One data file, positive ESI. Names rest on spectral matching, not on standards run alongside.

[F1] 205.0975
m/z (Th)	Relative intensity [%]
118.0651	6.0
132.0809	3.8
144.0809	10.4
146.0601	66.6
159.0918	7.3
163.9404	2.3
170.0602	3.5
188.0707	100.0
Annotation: [M+H]+ of Tryptophan (C11H12N2O2); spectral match. C(N)(Cc1c[nH]c2ccccc12)C(=O)O The isomer O=C(O)CNCc1c[nH]c2ccccc12 fits about as well. Class: Indoles and derivatives. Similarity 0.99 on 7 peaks. Retention 1.5 min.
Peaks: 118.0651 C8H8N+ | 132.0809 C9H10N+ | 144.0809 C10H10N+ | 146.0601 C9H8NO+ | 159.0918 C10H11N2+ | 170.0602 C11H8NO+ | 188.0707 C11H10NO2+

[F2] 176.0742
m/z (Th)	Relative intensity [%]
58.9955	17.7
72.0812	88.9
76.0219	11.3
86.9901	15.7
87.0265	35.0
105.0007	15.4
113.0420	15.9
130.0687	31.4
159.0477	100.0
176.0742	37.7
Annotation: Ion C7H14NO2S+, likely [M+H]+ of C7H13NO2S; structure open. Class: Carboxylic acids and derivatives. Retention 1.5 min.
Peaks: 58.9955 C2H3S+ | 72.0812 C4H10N+ | 76.0219 C2H6NS+ | 86.9901 C3H3OS+ | 87.0265 C4H7S+ | 105.0007 C3H5O2S+ | 113.0420 C6H9S+ | 130.0687 C6H12NS+ | 159.0477 C7H11O2S+ | 176.0742 precursor
Ranked candidates for C7H13NO2S [M+H]+: 0.42 2-propyl-1,3-thiazolidine-4-carboxylic acid, CCCC1NC(C(=O)O)CS1 | 0.15 2-propan-2-yl-1,3-thiazolidine-4-carboxylic acid, CC(C)C1NC(C(=O)O)CS1 | 0.43 none of these

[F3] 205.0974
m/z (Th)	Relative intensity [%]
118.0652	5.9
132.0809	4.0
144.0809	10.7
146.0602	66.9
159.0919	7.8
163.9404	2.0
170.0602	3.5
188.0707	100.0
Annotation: Neutral formula C11H12N2O2 ([M+H]+); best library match Tryptophan, SMILES NC(Cc1c[nH]c2ccccc12)C(=O)O. The spectrum does not separate it from O=C(O)CNCc1c[nH]c2ccccc12. Compound class: Organoheterocyclic compounds > Indoles and derivatives. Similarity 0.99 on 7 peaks. Retention 1.6 min.
Peaks: 118.0652 C8H8N+ | 132.0809 C9H10N+ | 144.0809 C10H10N+ | 146.0602 C9H8NO+ | 159.0919 C10H11N2+ | 170.0602 C11H8NO+ | 188.0707 C11H10NO2+

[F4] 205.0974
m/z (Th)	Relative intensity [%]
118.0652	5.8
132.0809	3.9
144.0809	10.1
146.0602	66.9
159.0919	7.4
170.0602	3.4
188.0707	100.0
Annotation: Level 2: Tryptophan | C11H12N2O2 | [M+H]+ | NC(Cc1c[nH]c2ccccc12)C(=O)O Alternative with the same formula: O=C(O)CNCc1c[nH]c2ccccc12. Compound class: Organoheterocyclic compounds / Indoles and derivatives. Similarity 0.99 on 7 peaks. Retention 1.6 min.
Peaks: 118.0652 C8H8N+ | 132.0809 C9H10N+ | 144.0809 C10H10N+ | 146.0602 C9H8NO+ | 159.0919 C10H11N2+ | 170.0602 C11H8NO+ | 188.0707 C11H10NO2+

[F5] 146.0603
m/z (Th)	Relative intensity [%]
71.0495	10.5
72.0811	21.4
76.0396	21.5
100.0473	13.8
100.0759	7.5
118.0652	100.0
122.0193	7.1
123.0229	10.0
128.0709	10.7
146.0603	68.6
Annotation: Composition C9H8NO+; not identified further. Possibly formed in the source. Retention 1.7 min.
Peaks: 118.0652 C8H8N+ | 146.0603 precursor

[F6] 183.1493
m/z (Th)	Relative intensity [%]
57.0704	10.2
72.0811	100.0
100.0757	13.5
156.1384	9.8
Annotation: Composition C10H19N2O+; not identified further. Retention 5.9 min.
Peaks: 57.0704 C4H9+ | 72.0811 C4H10N+ | 100.0757 C5H10NO+ | 156.1384 C9H18NO+

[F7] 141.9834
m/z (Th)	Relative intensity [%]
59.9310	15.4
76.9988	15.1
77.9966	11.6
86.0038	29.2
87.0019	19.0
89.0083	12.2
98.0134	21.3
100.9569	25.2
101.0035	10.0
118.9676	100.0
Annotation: No annotation. Retention 5.9 min.

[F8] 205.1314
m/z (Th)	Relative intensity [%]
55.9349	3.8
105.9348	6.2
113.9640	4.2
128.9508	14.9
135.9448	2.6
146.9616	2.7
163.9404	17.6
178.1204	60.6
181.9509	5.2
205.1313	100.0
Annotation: Composition C10H18N2NaO+; not identified further. Another ion of the same compound would help confirm this. Retention 5.9 min.
Peaks: 178.1204 C9H17NNaO+ | 205.1313 precursor

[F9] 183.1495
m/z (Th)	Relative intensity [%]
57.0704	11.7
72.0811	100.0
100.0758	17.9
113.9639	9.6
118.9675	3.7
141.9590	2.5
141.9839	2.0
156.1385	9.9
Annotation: Composition C10H19N2O+; not identified further. Retention 5.9 min.
Peaks: 57.0704 C4H9+ | 72.0811 C4H10N+ | 100.0758 C5H10NO+ | 156.1385 C9H18NO+

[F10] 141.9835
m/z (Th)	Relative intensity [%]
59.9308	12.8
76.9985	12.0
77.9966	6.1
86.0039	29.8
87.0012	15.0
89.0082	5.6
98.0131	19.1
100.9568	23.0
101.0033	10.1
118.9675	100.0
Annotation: No annotation. Retention 7.2 min.

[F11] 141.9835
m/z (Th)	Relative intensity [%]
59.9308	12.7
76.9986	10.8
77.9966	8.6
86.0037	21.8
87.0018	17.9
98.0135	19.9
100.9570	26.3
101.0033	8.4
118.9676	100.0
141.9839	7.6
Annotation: Not annotated. Retention 7.5 min.

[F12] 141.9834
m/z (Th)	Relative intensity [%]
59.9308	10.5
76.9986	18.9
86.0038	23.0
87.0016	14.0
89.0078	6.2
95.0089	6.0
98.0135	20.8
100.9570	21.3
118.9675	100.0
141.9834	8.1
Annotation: Unassigned. Retention 8.6 min.

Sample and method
Species: Mus musculus
Mass spectrometer: Q Exactive
Preparation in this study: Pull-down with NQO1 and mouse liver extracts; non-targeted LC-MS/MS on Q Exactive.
Material: liver extract
Study: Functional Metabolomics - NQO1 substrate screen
